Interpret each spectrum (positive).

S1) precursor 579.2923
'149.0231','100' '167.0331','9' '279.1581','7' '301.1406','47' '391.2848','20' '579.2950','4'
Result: The ion is C32H44NaO8+. It comes off at 7.5 min.
Structure candidates for C16H22O4 [2M+Na]+, most likely first: Dibutyl phthalate, CCCCOC(=O)c1ccccc1C(=O)OCCCC (0.30); Octyl hydrogen phthalate, CCCCCCCCOC(=O)c1ccccc1C(=O)O (0.10); MEHP, CCCCC(CC)COC(=O)c1ccccc1C(=O)O (0.10); Diisobutyl phthalate, CC(C)COC(=O)c1ccccc1C(=O)OCC(C)C (0.09); Dibutyl terephthalate, CCCCOC(=O)c1ccc(C(=O)OCCCC)cc1 (0.08); not listed (0.33)
Peaks: 579.2950: C32H44NaO8+ precursor; 301.1406: C16H22NaO4+; 167.0331: C8H7O4+; 149.0231: C8H5O3+

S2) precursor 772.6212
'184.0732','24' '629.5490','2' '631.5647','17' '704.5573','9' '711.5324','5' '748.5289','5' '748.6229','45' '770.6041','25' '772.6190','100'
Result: [M+H]+ of PC O-36:2, C44H86NO7P (rule-based lipid annotation). It comes off at 7.5 min.
Peaks: 772.6190: C44H87NO7P+ precursor; 704.5573: C39H79NO7P+ (C5H8 lost); 631.5647: C41H75O4+ (C3H12NO3P lost); 629.5490: C41H73O4+ (C3H14NO3P lost); 184.0732: C5H15NO4P+

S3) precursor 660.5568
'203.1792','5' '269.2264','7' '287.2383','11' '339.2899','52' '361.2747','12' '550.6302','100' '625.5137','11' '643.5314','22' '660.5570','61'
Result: Head-group and chain ions give diacylglycerol: DG 18:1_20:4, C41H70O5, [M+NH4]+. It comes off at 7.6 min.
Peaks: 660.5570: C41H74NO5+ precursor; 643.5314: C41H71O5+ (NH3 lost); 361.2747: C23H37O3+; 339.2899: C21H39O3+; 287.2383: C20H31O+; 269.2264: C20H29+; 203.1792: C15H23+

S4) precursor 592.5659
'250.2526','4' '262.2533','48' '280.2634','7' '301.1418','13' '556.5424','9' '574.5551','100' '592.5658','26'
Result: The ion is C38H74NO3+. It comes off at 7.5 min.
Peaks: 592.5658: C38H74NO3+ precursor; 574.5551: C38H72NO2+ (H2O lost); 556.5424: C38H70NO+ (2 H2O lost); 280.2634: C18H34NO+; 262.2533: C18H32N+; 250.2526: C17H32N+

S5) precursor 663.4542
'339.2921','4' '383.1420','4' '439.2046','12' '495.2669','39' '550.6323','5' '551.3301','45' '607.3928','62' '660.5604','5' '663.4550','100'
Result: C42H63O4P, [M+H]+: Tris(2,4-di-tert-butylphenyl)phosphate or an isomer (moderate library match). CC(C)(C)c1ccc(OP(=O)(Oc2ccc(C(C)(C)C)cc2C(C)(C)C)Oc2ccc(C(C)(C)C)cc2C(C)(C)C)c(C(C)(C)C)c1. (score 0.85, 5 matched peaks). It comes off at 7.6 min.
Peaks: 663.4550: C42H64O4P+ precursor; 607.3928: C38H56O4P+ (C4H8 lost); 551.3301: C34H48O4P+ (C8H16 lost); 495.2669: C30H40O4P+ (C12H24 lost); 439.2046: C26H32O4P+; 383.1420: C22H24O4P+

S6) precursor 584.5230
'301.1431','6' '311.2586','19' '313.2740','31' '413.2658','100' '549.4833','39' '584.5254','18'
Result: diacylglycerol; DG 16:0_16:1; C35H66O5; [M+NH4]+. It comes off at 7.5 min.
Peaks: 584.5254: C35H70NO5+ precursor; 313.2740: C19H37O3+; 311.2586: C19H35O3+

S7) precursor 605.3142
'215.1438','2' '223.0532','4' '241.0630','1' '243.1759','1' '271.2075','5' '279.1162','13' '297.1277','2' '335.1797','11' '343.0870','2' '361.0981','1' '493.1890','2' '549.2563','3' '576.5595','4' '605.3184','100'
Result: [M+H]+ of C33H50O6P2. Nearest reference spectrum Bis (2,4-di-tert-butylphenyl) pentaerythritol diphosphite, CC(C)(C)c1ccc(OP2OCC3(CO2)COP(Oc2ccc(C(C)(C)C)cc2C(C)(C)C)OC3)c(C(C)(C)C)c1; the fit is partial, so an isomer is as likely. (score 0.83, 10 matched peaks). It comes off at 7.4 min.
Peaks: 605.3184: C33H51O6P2+ precursor; 335.1797: C19H28O3P+; 297.1277: C22H17O+; 271.2075: C19H27O+; 243.1759: C17H23O+; 215.1438: C15H19O+

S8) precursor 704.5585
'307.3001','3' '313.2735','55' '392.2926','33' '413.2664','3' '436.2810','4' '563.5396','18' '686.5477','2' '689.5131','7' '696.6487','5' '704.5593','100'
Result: The ion is C39H79NO7P+. It comes off at 7.5 min.
Peaks: 704.5593: C39H79NO7P+ precursor; 686.5477: C39H77NO6P+ (H2O lost); 563.5396: C37H71O3+ (C2H8NO4P lost); 436.2810: C21H43NO6P+; 413.2664: C19H42O7P+; 392.2926: C20H43NO4P+; 313.2735: C19H37O3+; 307.3001: C21H39O+

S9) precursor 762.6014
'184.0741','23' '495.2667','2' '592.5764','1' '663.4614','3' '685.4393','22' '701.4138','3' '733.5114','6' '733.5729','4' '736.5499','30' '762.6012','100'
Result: [M+H]+ of PC 34:0, C42H84NO8P (rule-based lipid annotation). It comes off at 7.6 min.
Peaks: 762.6012: C42H85NO8P+ precursor; 733.5729: C41H82O8P+ (CH3N lost); 184.0741: C5H15NO4P+

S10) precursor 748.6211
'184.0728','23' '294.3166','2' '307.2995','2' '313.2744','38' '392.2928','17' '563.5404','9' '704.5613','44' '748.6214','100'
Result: Level 3: PC O-34:0 | C42H86NO7P | [M+H]+. It comes off at 7.5 min.
Peaks: 748.6214: C42H87NO7P+ precursor; 704.5613: C39H79NO7P+ (C3H8 lost); 563.5404: C37H71O3+ (C5H16NO4P lost); 313.2744: C19H37O3+; 307.2995: C21H39O+; 294.3166: C20H40N+; 184.0728: C5H15NO4P+

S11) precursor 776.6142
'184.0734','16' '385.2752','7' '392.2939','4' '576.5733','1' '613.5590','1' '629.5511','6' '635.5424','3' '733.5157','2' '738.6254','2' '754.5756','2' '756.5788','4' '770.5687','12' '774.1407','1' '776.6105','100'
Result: phosphatidylcholine; PC 35:0; C43H86NO8P; [M+H]+. It comes off at 7.4 min.
Peaks: 776.6105: C43H87NO8P+ precursor; 629.5511: C41H73O4+ (C2H14NO4P lost); 613.5590: C41H73O3+ (C2H14NO5P lost); 576.5733: C38H74NO2+; 385.2752: C25H37O3+; 184.0734: C5H15NO4P+

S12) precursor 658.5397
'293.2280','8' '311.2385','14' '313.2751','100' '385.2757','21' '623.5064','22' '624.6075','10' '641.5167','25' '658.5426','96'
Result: Head-group and chain ions give diacylglycerol: DG 16:0_22:6, C41H68O5, [M+NH4]+. It comes off at 7.4 min.
Peaks: 658.5426: C41H72NO5+ precursor; 641.5167: C41H69O5+ (NH3 lost); 623.5064: C41H67O4+ (H2O + NH3 lost); 385.2757: C25H37O3+; 313.2751: C19H37O3+; 311.2385: C22H31O+; 293.2280: C22H29+

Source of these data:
Run type: pooled QC
Study: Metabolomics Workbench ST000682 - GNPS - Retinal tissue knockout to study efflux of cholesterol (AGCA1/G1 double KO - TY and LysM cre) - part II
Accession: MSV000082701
